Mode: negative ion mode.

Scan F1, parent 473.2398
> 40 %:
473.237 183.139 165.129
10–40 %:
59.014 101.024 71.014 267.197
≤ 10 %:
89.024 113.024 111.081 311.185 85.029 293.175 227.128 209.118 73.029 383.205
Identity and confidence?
Ion C23H37O10-, likely [M-H]- of C23H38O10; structure open. (p = 0.97). Collision energy 27.5.
Fragment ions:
  59.014 C2H3O2-
  71.014 C3H3O2-
  85.029 C4H5O2-
  89.024 C3H5O3-
  101.024 C4H5O3-
  111.081 C7H11O-
  113.024 C5H5O3-
  165.129 C11H17O-
  183.139 C11H19O2-
  209.118 C12H17O3-
  267.197 C16H27O3-
  293.175 C17H25O4-
  473.237 C23H37O10- precursor

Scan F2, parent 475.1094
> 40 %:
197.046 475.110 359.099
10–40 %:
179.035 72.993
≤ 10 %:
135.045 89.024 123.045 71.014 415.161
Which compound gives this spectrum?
Ion C19H23O14-, likely [M-H]- of C19H24O14; structure open. (p = 0.90). Collision energy 27.5.
Fragment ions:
  71.014 C3H3O2-
  72.993 C2HO3-
  89.024 C3H5O3-
  123.045 C7H7O2-
  135.045 C8H7O2-
  179.035 C9H7O4-
  197.046 C9H9O5-
  359.099 C15H19O10-
  475.110 C19H23O14- precursor

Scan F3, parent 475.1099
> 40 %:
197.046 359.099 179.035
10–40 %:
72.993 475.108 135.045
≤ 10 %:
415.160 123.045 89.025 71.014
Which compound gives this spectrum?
Ion C19H23O14-, likely [M-H]- of C19H24O14; structure open. (p = 0.90). Collision energy 27.5.
Fragment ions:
  71.014 C3H3O2-
  72.993 C2HO3-
  89.025 C3H5O3-
  123.045 C7H7O2-
  135.045 C8H7O2-
  179.035 C9H7O4-
  197.046 C9H9O5-
  359.099 C15H19O10-
  475.108 C19H23O14- precursor

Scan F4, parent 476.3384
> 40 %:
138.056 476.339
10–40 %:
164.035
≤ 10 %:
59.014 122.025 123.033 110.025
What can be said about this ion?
Ion C28H46NO5-, likely [M-H]- of C28H47NO5; structure open. Likely class: Prenol lipids. (p = 0.78). Collision energy 27.5.
Fragment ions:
  59.014 C2H3O2-
  110.025 C5H4NO2-
  122.025 C6H4NO2-
  138.056 C7H8NO2-
  164.035 C8H6NO3-
  476.339 C28H46NO5- precursor

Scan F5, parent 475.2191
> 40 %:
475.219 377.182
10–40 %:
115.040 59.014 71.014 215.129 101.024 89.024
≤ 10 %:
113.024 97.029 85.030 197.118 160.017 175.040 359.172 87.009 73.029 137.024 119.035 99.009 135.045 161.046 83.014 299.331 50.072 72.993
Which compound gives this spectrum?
Ion formula C22H35O11-; adduct and structure open. (p = 0.98). Collision energy 27.5.
Fragment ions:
  59.014 C2H3O2-
  71.014 C3H3O2-
  73.029 C3H5O2-
  85.030 C4H5O2-
  87.009 C3H3O3-
  89.024 C3H5O3-
  97.029 C5H5O2-
  99.009 C4H3O3-
  101.024 C4H5O3-
  113.024 C5H5O3-
  115.040 C5H7O3-
  119.035 C4H7O4-
  135.045 C8H7O2-
  137.024 C7H5O3-
  175.040 C10H7O3-
  197.118 C11H17O3-
  215.129 C11H19O4-
  359.172 C17H27O8-
  377.182 C17H29O9- loss of C5H6O2
  475.219 C22H35O11- precursor

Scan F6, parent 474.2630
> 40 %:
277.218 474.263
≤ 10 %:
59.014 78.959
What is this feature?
[M-H]- of LPE 18:3, C23H42NO7P (rule-based lipid annotation). Collision energy 27.5.
Fragment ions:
  59.014 C2H3O2-
  78.959 O3P-
  277.218 C18H29O2-
  474.263 C23H41NO7P- precursor

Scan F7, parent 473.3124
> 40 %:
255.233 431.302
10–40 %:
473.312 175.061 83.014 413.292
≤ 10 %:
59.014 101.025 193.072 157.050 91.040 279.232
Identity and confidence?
Ion formula C25H45O8-; adduct and structure open. (p = 0.97). Collision energy 27.5.
Fragment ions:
  59.014 C2H3O2-
  83.014 C4H3O2-
  91.040 C3H7O3-
  101.025 C4H5O3-
  157.050 C7H9O4-
  175.061 C7H11O5-
  193.072 C7H13O6-
  255.233 C16H31O2-
  413.292 C23H41O6- loss of C2H4O2
  431.302 C23H43O7- loss of C2H2O
  473.312 C25H45O8- precursor

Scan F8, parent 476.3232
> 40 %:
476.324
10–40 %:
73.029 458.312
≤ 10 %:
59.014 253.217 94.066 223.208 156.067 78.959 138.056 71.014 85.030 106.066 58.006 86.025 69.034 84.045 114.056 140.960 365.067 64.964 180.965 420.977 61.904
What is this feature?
Formula only (level 4): C24H47NO8, [M-H]-. Collision energy 27.5.
Fragment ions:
  59.014 C2H3O2-
  69.034 C4H5O-
  71.014 C3H3O2-
  73.029 C3H5O2-
  84.045 C4H6NO-
  85.030 C4H5O2-
  86.025 C3H4NO2-
  94.066 C6H8N-
  106.066 C7H8N-
  114.056 C5H8NO2-
  138.056 C7H8NO2-
  156.067 C7H10NO3-
  253.217 C16H29O2-
  458.312 C24H44NO7- loss of H2O
  476.324 C24H46NO8- precursor

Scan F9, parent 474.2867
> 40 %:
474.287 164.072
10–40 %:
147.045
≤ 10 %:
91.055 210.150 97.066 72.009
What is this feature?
Ion C27H40NO6-, likely [M-H]- of C27H41NO6; structure open. Likely class: Carboxylic acids and derivatives. (p = 0.95). Collision energy 27.5.
Fragment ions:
  91.055 C7H7-
  97.066 C6H9O-
  147.045 C9H7O2-
  164.072 C9H10NO2-
  210.150 C12H20NO2-
  474.287 C27H40NO6- precursor

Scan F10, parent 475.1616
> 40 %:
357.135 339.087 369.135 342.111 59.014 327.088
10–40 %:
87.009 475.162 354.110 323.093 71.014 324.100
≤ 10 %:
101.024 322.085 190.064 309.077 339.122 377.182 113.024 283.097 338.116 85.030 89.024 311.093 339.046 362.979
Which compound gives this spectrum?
Ion C24H27O10-, likely [M+HCOO]- of C23H26O8; structure open. (p = 0.83). Collision energy 27.5.
Ranked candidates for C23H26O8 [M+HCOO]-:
  COc1cc(C2Oc3c(OC)cc(C=CCO)cc3C2COC(C)=O)cc(OC)c1O (in silico), p=0.12
  other, p=0.88
Fragment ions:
  59.014 C2H3O2-
  71.014 C3H3O2-
  85.030 C4H5O2-
  87.009 C3H3O3-
  101.024 C4H5O3-
  113.024 C5H5O3-
  283.097 C17H15O4-
  309.077 C18H13O5-
  323.093 C19H15O5-
  324.100 C19H16O5-•
  327.088 C18H15O6-
  339.087 C19H15O6-
  342.111 C19H18O6-•
  354.110 C20H18O6-•
  357.135 C20H21O6-
  369.135 C21H21O6-
  475.162 C24H27O10- precursor

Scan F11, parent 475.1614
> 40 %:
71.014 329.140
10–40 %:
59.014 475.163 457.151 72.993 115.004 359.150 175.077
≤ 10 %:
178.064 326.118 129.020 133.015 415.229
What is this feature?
Ion C24H27O10-, likely [M-H]- of C24H28O10; structure open. (p = 0.99). Collision energy 27.5.
Ranked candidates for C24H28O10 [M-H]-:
  COc1cc(CC2COC(c3ccc(O)c(OC)c3)C2COC(=O)CC(O)C(=O)O)ccc1O (in silico), p=0.18
  other, p=0.82
Fragment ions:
  59.014 C2H3O2-
  71.014 C3H3O2-
  72.993 C2HO3-
  115.004 C4H3O4-
  129.020 C5H5O4-
  133.015 C4H5O5-
  175.077 C11H11O2-
  329.140 C19H21O5-
  359.150 C20H23O6-
  457.151 C24H25O9- loss of H2O
  475.163 C24H27O10- precursor

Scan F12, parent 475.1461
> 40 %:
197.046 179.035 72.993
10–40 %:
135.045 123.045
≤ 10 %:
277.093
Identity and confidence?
Ion C20H27O13-, likely [M-H]- of C20H28O13; structure open. (p = 0.99). Collision energy 27.5.
Fragment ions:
  72.993 C2HO3-
  123.045 C7H7O2-
  135.045 C8H7O2-
  179.035 C9H7O4-
  197.046 C9H9O5-
  277.093 C11H17O8-

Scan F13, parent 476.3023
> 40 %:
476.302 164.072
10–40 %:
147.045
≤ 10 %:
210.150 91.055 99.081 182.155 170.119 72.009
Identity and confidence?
Ion C27H42NO6-, likely [M-H]- of C27H43NO6; structure open. Likely class: Carboxylic acids and derivatives. (p = 0.80). Collision energy 27.5.
Fragment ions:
  91.055 C7H7-
  99.081 C6H11O-
  147.045 C9H7O2-
  164.072 C9H10NO2-
  170.119 C9H16NO2-
  182.155 C11H20NO-
  210.150 C12H20NO2-
  476.302 C27H42NO6- precursor

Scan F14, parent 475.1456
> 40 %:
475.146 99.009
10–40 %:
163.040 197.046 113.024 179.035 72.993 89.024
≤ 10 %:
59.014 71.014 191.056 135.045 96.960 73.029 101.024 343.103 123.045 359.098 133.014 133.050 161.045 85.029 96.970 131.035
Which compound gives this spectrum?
Ion formula C20H27O13-; adduct and structure open. (p = 0.99). Collision energy 27.5.
Fragment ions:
  59.014 C2H3O2-
  71.014 C3H3O2-
  72.993 C2HO3-
  73.029 C3H5O2-
  85.029 C4H5O2-
  89.024 C3H5O3-
  99.009 C4H3O3-
  101.024 C4H5O3-
  113.024 C5H5O3-
  123.045 C7H7O2-
  131.035 C5H7O4-
  133.014 C4H5O5-
  133.050 C5H9O4-
  135.045 C8H7O2-
  161.045 C6H9O5-
  163.040 C9H7O3-
  179.035 C9H7O4-
  191.056 C7H11O6-
  197.046 C9H9O5-
  343.103 C15H19O9-
  359.098 C15H19O10-
  475.146 C20H27O13- precursor

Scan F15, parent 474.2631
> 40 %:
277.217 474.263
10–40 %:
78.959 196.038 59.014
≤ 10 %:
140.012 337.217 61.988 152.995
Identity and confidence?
[M-H]- of LPE 18:3, C23H42NO7P (rule-based lipid annotation). Collision energy 27.5.
Fragment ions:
  59.014 C2H3O2-
  78.959 O3P-
  140.012 C2H7NO4P-
  196.038 C5H11NO5P-
  277.217 C18H29O2-
  474.263 C23H41NO7P- precursor

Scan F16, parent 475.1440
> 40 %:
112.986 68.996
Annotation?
Unassigned. Collision energy 27.5.

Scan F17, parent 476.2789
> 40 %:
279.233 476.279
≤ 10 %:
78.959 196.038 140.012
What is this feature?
Level 3: LPE 18:2 | C23H44NO7P | [M-H]-. Collision energy 27.5.
Fragment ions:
  78.959 O3P-
  140.012 C2H7NO4P-
  196.038 C5H11NO5P-
  279.233 C18H31O2-
  476.279 C23H43NO7P- precursor

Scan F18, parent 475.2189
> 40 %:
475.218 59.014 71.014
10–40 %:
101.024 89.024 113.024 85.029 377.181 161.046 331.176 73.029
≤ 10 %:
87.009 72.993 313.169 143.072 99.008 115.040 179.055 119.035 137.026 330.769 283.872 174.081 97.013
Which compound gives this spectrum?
Ion C22H35O11-, likely [M-H]- of C22H36O11; structure open. (p = 0.92). Collision energy 27.5.
Fragment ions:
  59.014 C2H3O2-
  71.014 C3H3O2-
  72.993 C2HO3-
  73.029 C3H5O2-
  85.029 C4H5O2-
  87.009 C3H3O3-
  89.024 C3H5O3-
  97.013 CH5O5-
  99.008 C4H3O3-
  101.024 C4H5O3-
  113.024 C5H5O3-
  115.040 C5H7O3-
  119.035 C4H7O4-
  143.072 C7H11O3-
  161.046 C6H9O5-
  179.055 C6H11O6-
  331.176 C16H27O7-
  377.181 C17H29O9- loss of C5H6O2
  475.218 C22H35O11- precursor

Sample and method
Species named by the depositors: Coptis chinensis
Acquired on: Q Exactive
Data set: Reference metabolome of Coptis chinensis, several tissues, redundant spectra removed
